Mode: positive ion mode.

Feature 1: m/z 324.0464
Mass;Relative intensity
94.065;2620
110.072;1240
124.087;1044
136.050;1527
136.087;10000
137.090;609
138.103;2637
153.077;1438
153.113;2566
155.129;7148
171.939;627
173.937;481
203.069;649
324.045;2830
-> Likely formula C12H14BrN5O ([M+H]+, ion C12H15BrN5O+). It comes off at 301 s.
Fragment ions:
- 94.065: C6H8N+
- 110.072: C5H8N3+
- 124.087: C6H10N3+
- 136.050: C6H6N3O+
- 136.087: C7H10N3+
- 138.103: C7H12N3+
- 153.077: C6H9N4O+
- 153.113: C7H13N4+
- 171.939: C5H3BrNO+
- 324.045: C12H15BrN5O+ precursor
Chance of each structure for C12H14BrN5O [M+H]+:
- 0.42 Cn1c(C=CCNC(=O)c2cc(Br)c[nH]2)c[nH]c1=N
- 0.58 not listed

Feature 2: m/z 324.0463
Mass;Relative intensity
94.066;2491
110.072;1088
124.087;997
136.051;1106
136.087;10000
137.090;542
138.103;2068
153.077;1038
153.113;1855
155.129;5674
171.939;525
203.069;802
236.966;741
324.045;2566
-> Likely formula C12H14BrN5O ([M+H]+, ion C12H15BrN5O+). It comes off at 303 s.
Fragment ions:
- 94.066: C6H8N+
- 110.072: C5H8N3+
- 124.087: C6H10N3+
- 136.051: C6H6N3O+
- 136.087: C7H10N3+
- 138.103: C7H12N3+
- 153.077: C6H9N4O+
- 153.113: C7H13N4+
- 171.939: C5H3BrNO+
- 236.966: C9H6BrN2O+
- 324.045: C12H15BrN5O+ precursor
Chance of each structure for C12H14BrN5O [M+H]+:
- 0.42 Cn1c(C=CCNC(=O)c2cc(Br)c[nH]2)c[nH]c1=N
- 0.58 not listed

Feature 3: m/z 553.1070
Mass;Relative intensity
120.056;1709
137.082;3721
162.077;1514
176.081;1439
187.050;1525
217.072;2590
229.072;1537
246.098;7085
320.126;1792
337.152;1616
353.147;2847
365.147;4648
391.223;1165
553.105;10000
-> Likely formula C22H21BrN10O3 ([M+H]+, ion C22H22BrN10O3+). Class: Pyrroloazepines. It comes off at 305 s.
Fragment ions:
- 120.056: C6H6N3+
- 137.082: C6H9N4+
- 162.077: C7H8N5+
- 176.081: C9H10N3O+
- 187.050: C10H7N2O2+
- 217.072: C10H9N4O2+
- 229.072: C11H9N4O2+
- 246.098: C11H12N5O2+
- 320.126: C16H14N7O+
- 337.152: C16H17N8O+
- 353.147: C16H17N8O2+
- 365.147: C17H17N8O2+
- 553.105: C22H22BrN10O3+ precursor
Chance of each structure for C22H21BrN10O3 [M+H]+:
- 0.11 N=C1NC(=C2CCNC(=O)c3[nH]ccc32)C(=O)N1c1[nH]c(=N)[nH]c1C=CCNC(=O)c1cc(Br)c[nH]1
- 0.05 stylissazole C, N=c1[nH]cc(C2NC3=NC(=C4CCNC(=O)c5[nH]ccc54)C(=O)N3C2CNC(=O)c2cc(Br)c[nH]2)[nH]1
- 0.84 not listed

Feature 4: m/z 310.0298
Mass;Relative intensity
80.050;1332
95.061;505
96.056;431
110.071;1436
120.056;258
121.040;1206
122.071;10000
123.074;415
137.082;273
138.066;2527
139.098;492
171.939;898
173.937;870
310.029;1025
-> [M+H]+, C11H12BrN5O, Nc1nc(C=CCNC(=O)c2cc(Br)c[nH]2)c[nH]1, N-[3-(2-amino-1H-imidazol-5-yl)prop-2-enyl]-4-bromo-1H-pyrrole-2-carboxamide [level 2]. (Organic acids and derivatives / Carboxylic acids and derivatives). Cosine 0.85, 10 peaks. It comes off at 306 s.
Fragment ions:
- 80.050: C5H6N+
- 96.056: C4H6N3+
- 110.071: C5H8N3+ from *C=Cc1c[nH]c(N)n1
- 120.056: C6H6N3+
- 122.071: C6H8N3+ from *CC=Cc1c[nH]c(N)n1
- 137.082: C6H9N4+ from *NCC=Cc1c[nH]c(N)n1
- 139.098: C6H11N4+ from *NCC=Cc1c[nH]c(N)n1
- 171.939: C5H3BrNO+ from *C(=O)c1cc(Br)c[nH]1
- 310.029: C11H13BrN5O+ precursor

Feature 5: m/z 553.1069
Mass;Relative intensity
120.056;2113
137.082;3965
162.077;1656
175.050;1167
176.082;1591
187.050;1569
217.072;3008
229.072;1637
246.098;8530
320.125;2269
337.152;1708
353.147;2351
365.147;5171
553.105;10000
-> Likely formula C22H21BrN10O3 ([M+H]+, ion C22H22BrN10O3+). Class: Pyrroloazepines. It comes off at 308 s.
Fragment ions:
- 120.056: C6H6N3+
- 137.082: C6H9N4+
- 162.077: C7H8N5+
- 175.050: C9H7N2O2+
- 176.082: C9H10N3O+
- 187.050: C10H7N2O2+
- 217.072: C10H9N4O2+
- 229.072: C11H9N4O2+
- 246.098: C11H12N5O2+
- 320.125: C16H14N7O+
- 337.152: C16H17N8O+
- 353.147: C16H17N8O2+
- 365.147: C17H17N8O2+
- 553.105: C22H22BrN10O3+ precursor
Chance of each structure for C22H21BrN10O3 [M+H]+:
- 0.11 N=C1NC(=C2CCNC(=O)c3[nH]ccc32)C(=O)N1c1[nH]c(=N)[nH]c1C=CCNC(=O)c1cc(Br)c[nH]1
- 0.05 stylissazole C, N=c1[nH]cc(C2NC3=NC(=C4CCNC(=O)c5[nH]ccc54)C(=O)N3C2CNC(=O)c2cc(Br)c[nH]2)[nH]1
- 0.84 not listed

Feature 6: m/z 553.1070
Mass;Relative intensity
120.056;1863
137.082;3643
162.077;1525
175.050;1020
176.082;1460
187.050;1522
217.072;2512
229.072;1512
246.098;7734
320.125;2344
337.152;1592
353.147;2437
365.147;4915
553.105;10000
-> Likely formula C22H21BrN10O3 ([M+H]+, ion C22H22BrN10O3+). Class: Pyrroloazepines. It comes off at 309 s.
Fragment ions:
- 120.056: C6H6N3+
- 137.082: C6H9N4+
- 162.077: C7H8N5+
- 175.050: C9H7N2O2+
- 176.082: C9H10N3O+
- 187.050: C10H7N2O2+
- 217.072: C10H9N4O2+
- 229.072: C11H9N4O2+
- 246.098: C11H12N5O2+
- 320.125: C16H14N7O+
- 337.152: C16H17N8O+
- 353.147: C16H17N8O2+
- 365.147: C17H17N8O2+
- 553.105: C22H22BrN10O3+ precursor
Chance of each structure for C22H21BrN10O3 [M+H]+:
- 0.11 N=C1NC(=C2CCNC(=O)c3[nH]ccc32)C(=O)N1c1[nH]c(=N)[nH]c1C=CCNC(=O)c1cc(Br)c[nH]1
- 0.05 stylissazole C, N=c1[nH]cc(C2NC3=NC(=C4CCNC(=O)c5[nH]ccc54)C(=O)N3C2CNC(=O)c2cc(Br)c[nH]2)[nH]1
- 0.84 not listed

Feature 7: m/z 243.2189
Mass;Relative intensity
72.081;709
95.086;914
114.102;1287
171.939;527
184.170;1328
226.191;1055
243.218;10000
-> Likely formula C12H26N4O ([M+H]+, ion C12H27N4O+). It comes off at 311 s.
Fragment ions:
- 72.081: C4H10N+
- 95.086: C7H11+
- 114.102: C5H12N3+
- 184.170: C11H22NO+
- 226.191: C12H24N3O+
- 243.218: C12H27N4O+ precursor

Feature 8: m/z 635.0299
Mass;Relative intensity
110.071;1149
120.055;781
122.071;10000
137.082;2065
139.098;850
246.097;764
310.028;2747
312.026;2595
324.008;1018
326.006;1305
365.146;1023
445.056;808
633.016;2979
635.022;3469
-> No annotation. It comes off at 319 s.

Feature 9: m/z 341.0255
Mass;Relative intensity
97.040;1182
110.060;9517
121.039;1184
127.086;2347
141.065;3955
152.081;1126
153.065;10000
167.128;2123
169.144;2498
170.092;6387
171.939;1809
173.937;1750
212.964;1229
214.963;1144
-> Likely formula C12H13BrN4O3 ([M+H]+, ion C12H14BrN4O3+). It comes off at 319 s.
Fragment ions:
- 97.040: C4H5N2O+
- 110.060: C6H8NO+
- 121.039: C6H5N2O+
- 127.086: C6H11N2O+
- 141.065: C6H9N2O2+
- 152.081: C7H10N3O+
- 153.065: C7H9N2O2+
- 170.092: C7H12N3O2+
- 171.939: C5H3BrNO+

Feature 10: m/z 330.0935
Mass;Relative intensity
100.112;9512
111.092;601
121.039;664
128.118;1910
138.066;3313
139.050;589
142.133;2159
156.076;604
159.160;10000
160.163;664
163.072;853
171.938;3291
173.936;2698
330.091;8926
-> Likely formula C12H20BrN5O ([M+H]+, ion C12H21BrN5O+). Class: Carboxylic acids and derivatives. It comes off at 325 s.
Fragment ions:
- 100.112: C6H14N+
- 111.092: C6H11N2+
- 121.039: C6H5N2O+
- 128.118: C6H14N3+
- 138.066: C6H8N3O+
- 142.133: C7H16N3+
- 159.160: C7H19N4+
- 330.091: C12H21BrN5O+ precursor
Chance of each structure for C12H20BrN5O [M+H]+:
- 0.07 CN(CCCCCNC(=N)N)C(=O)c1cc(Br)c[nH]1 (in silico)
- 0.06 CN(CCCCCNC(=O)c1cc(Br)c[nH]1)C(=N)N (in silico)
- 0.87 not listed

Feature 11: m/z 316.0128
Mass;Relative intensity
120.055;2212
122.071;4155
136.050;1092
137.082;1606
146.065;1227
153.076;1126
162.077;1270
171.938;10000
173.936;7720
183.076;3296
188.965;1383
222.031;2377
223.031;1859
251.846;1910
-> Unknown. It comes off at 325 s.

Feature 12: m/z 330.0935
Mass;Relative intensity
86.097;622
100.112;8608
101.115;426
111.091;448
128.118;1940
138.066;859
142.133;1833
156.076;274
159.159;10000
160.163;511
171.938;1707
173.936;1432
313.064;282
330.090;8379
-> Likely formula C12H20BrN5O ([M+H]+, ion C12H21BrN5O+). Class: Carboxylic acids and derivatives. It comes off at 327 s.
Fragment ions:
- 86.097: C5H12N+
- 100.112: C6H14N+
- 111.091: C6H11N2+
- 128.118: C6H14N3+
- 138.066: C6H8N3O+
- 142.133: C7H16N3+
- 159.159: C7H19N4+
- 330.090: C12H21BrN5O+ precursor
Chance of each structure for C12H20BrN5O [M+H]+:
- 0.07 CN(CCCCCNC(=N)N)C(=O)c1cc(Br)c[nH]1 (in silico)
- 0.06 CN(CCCCCNC(=O)c1cc(Br)c[nH]1)C(=N)N (in silico)
- 0.87 not listed

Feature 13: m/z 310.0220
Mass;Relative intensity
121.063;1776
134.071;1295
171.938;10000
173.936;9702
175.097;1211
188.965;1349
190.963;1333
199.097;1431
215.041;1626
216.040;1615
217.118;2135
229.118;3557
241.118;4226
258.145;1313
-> No confident match or formula. It comes off at 330 s.

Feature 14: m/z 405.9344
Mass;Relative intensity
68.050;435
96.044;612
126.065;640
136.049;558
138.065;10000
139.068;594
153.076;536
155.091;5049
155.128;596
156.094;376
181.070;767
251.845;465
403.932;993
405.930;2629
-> Not annotated. It comes off at 335 s.

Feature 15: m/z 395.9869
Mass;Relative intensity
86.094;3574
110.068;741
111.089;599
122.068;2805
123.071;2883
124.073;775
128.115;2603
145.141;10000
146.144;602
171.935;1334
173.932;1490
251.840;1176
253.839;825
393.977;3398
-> Unassigned. It comes off at 348 s.

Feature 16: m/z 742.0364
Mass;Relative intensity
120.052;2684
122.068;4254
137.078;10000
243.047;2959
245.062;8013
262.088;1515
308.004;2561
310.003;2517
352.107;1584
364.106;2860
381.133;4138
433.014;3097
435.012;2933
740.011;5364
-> Unknown. It comes off at 354 s.

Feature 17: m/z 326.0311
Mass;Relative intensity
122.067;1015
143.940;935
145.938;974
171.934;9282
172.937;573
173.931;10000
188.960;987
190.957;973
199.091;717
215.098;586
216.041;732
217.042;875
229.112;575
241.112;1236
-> No confident match or formula. It comes off at 355 s.

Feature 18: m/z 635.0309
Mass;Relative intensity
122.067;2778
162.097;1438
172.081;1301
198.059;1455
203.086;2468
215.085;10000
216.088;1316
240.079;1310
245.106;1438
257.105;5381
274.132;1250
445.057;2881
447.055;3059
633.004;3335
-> Not annotated. It comes off at 368 s.

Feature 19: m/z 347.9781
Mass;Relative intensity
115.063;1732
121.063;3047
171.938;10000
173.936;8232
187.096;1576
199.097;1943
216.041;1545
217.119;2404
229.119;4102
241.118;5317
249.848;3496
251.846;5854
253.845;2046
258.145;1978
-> No confident match or formula. It comes off at 374 s.

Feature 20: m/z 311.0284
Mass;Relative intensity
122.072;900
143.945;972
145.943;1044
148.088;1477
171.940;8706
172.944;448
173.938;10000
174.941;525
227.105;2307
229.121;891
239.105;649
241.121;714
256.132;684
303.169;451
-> Unknown. It comes off at 383 s.

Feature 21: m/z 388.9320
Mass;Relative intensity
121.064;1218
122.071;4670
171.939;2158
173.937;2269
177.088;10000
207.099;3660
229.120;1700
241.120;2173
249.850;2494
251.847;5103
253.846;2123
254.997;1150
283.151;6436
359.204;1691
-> Unassigned. It comes off at 392 s.

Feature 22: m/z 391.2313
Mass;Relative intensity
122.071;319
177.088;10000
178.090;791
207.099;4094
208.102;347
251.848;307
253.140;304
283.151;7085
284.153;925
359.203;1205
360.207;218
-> Putatively Hexa(methoxymethyl)melamine (C15H30N6O6, [M+H]+): COCN(COC)c1nc(N(COC)COC)nc(N(COC)COC)n1. Compound class: Organic nitrogen compounds / Organonitrogen compounds. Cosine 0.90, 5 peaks. It comes off at 397 s.
Fragment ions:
- 253.140: C9H21N2O6+
- 359.203: C14H27N6O5+

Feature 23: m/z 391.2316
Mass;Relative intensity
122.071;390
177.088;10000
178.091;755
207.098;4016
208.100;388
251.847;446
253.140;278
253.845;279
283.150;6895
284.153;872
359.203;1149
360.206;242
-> C15H30N6O6, seen as [M+H]+. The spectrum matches Hexa(methoxymethyl)melamine, COCN(COC)c1nc(N(COC)COC)nc(N(COC)COC)n1 (MSI level 2). (Organic nitrogen compounds / Organonitrogen compounds). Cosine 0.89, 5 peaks. It comes off at 399 s.
Fragment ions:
- 253.140: C9H21N2O6+
- 359.203: C14H27N6O5+

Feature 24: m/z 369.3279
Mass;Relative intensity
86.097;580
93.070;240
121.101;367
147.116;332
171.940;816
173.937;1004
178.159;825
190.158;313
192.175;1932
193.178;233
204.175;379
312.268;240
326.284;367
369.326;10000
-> Likely formula C25H40N2 ([M+H]+, ion C25H41N2+). It comes off at 407 s.
Fragment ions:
- 86.097: C5H12N+
- 93.070: C7H9+
- 121.101: C9H13+
- 147.116: C11H15+
- 178.159: C12H20N+
- 192.175: C13H22N+
- 204.175: C14H22N+
- 312.268: C22H34N+
- 326.284: C23H36N+
- 369.326: C25H41N2+ precursor
Chance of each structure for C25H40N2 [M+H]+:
- 0.30 Haliclonadiamine, C1=CC2C(CC3CCCCC32)NCCCNC2CC3CCCCC3C2C=C1
- 0.08 1,3-bis(1-tricyclo[5.3.1.03,9]undecanyl)imidazolidine, C1CC2CC3CC(N4CCN(C56CC7CCCC(C5)C(C7)C6)C4)(C2)CC3C1
- 0.06 1,4-bis(2-adamantyl)-1,4-diazepane, C1CN(C2C3CC4CC(C3)CC2C4)CCN(C2C3CC4CC(C3)CC2C4)C1
- 0.56 not listed

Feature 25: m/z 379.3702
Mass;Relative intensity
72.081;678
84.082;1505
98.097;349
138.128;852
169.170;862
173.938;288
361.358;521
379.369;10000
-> Likely formula C24H46N2O ([M+H]+, ion C24H47N2O+). It comes off at 436 s.
Fragment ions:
- 72.081: C4H10N+
- 84.082: C5H10N+
- 98.097: C6H12N+
- 138.128: C9H16N+
- 169.170: C10H21N2+
- 361.358: C24H45N2+
- 379.369: C24H47N2O+ precursor

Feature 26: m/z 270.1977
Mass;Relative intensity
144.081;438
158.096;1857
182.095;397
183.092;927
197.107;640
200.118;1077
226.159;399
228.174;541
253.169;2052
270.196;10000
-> Likely formula C17H23N3 ([M+H]+, ion C17H24N3+). It comes off at 468 s.
Fragment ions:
- 144.081: C10H10N+
- 158.096: C11H12N+
- 182.095: C13H12N+
- 183.092: C12H11N2+
- 197.107: C13H13N2+
- 200.118: C12H14N3+
- 226.159: C16H20N+
- 228.174: C16H22N+
- 253.169: C17H21N2+
- 270.196: C17H24N3+ precursor

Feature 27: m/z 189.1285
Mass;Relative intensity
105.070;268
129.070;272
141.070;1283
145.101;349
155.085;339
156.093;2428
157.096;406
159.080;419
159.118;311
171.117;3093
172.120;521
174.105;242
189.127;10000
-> Ion formula C13H17O+; adduct and structure open. It comes off at 515 s.
Fragment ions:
- 105.070: C8H9+
- 129.070: C10H9+
- 141.070: C11H9+
- 145.101: C11H13+
- 155.085: C12H11+
- 159.080: C11H11O+
- 159.118: C12H15+
- 171.117: C13H15+
- 189.127: C13H17O+ precursor

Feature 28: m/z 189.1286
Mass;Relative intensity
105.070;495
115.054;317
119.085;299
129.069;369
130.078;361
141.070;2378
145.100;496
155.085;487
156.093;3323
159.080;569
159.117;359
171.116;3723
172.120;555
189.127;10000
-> Ion formula C13H17O+; adduct and structure open. It comes off at 518 s.
Fragment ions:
- 105.070: C8H9+
- 115.054: C9H7+
- 119.085: C9H11+
- 129.069: C10H9+
- 141.070: C11H9+
- 145.100: C11H13+
- 155.085: C12H11+
- 159.080: C11H11O+
- 159.117: C12H15+
- 171.116: C13H15+
- 189.127: C13H17O+ precursor

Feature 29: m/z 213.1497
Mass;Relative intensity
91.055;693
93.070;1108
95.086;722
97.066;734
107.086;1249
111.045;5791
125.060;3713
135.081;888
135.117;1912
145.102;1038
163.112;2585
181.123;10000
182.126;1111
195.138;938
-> Ion formula C12H21O3+; adduct and structure open. It comes off at 526 s.
Fragment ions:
- 91.055: C7H7+
- 93.070: C7H9+
- 95.086: C7H11+
- 97.066: C6H9O+
- 107.086: C8H11+
- 111.045: C6H7O2+
- 125.060: C7H9O2+
- 135.081: C9H11O+
- 135.117: C10H15+
- 145.102: C11H13+
- 163.112: C11H15O+
- 181.123: C11H17O2+
- 195.138: C12H19O2+

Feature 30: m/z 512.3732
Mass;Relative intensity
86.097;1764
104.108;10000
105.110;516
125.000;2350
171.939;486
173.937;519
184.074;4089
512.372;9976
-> Ion formula C25H55NO7P+; adduct and structure open. Class: Glycerophospholipids. It comes off at 570 s.
Fragment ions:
- 86.097: C5H12N+
- 104.108: C5H14NO+
- 125.000: C2H6O4P+
- 184.074: C5H15NO4P+
- 512.372: C25H55NO7P+ precursor

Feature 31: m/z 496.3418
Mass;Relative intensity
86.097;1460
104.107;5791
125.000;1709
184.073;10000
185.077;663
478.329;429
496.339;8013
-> Fragments are those of a lysophosphatidylcholine. Mass fits LPC 16:0, C24H50NO7P, as [M+H]+. Branching and the place of the chain on the backbone are not determined. It comes off at 589 s.
Fragment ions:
- 86.097: C5H12N+
- 104.107: C5H14NO+
- 125.000: C2H6O4P+
- 184.073: C5H15NO4P+
- 478.329: C24H49NO6P+
- 496.339: C24H51NO7P+ precursor

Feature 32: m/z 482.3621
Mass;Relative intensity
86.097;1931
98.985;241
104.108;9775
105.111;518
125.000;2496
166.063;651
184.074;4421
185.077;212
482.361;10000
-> C24H52NO6P, seen as [M+H]+: LPC O-16:0. (ether lysophosphatidylcholine). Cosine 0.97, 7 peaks. It comes off at 610 s.
Fragment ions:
- 86.097: C5H12N+
- 98.985: H4O4P+
- 104.108: C5H14NO+
- 125.000: C2H6O4P+
- 166.063: C5H13NO3P+
- 184.074: C5H15NO4P+
- 482.361: C24H53NO6P+ precursor

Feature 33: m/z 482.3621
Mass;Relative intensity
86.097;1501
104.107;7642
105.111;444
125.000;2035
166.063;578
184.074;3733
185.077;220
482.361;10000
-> [M+H]+ of LPC O-16:0, C24H52NO6P; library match, given at the level the spectrum supports. The spectrum gives chain length, not branching or attachment site. Belongs to ether lysophosphatidylcholine. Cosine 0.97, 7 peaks. It comes off at 611 s.
Fragment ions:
- 86.097: C5H12N+
- 104.107: C5H14NO+
- 125.000: C2H6O4P+
- 166.063: C5H13NO3P+
- 184.074: C5H15NO4P+
- 482.361: C24H53NO6P+ precursor

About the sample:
Species: Axinella (sponge)
Preparation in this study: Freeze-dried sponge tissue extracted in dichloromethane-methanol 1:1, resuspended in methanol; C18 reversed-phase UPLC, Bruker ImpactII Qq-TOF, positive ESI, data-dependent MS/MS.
Setting: Solomon Islands
Method: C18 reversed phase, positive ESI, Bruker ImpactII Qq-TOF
Material: frozen sponge tissue
Extract: dichloromethane-methanol (1:1)
Study: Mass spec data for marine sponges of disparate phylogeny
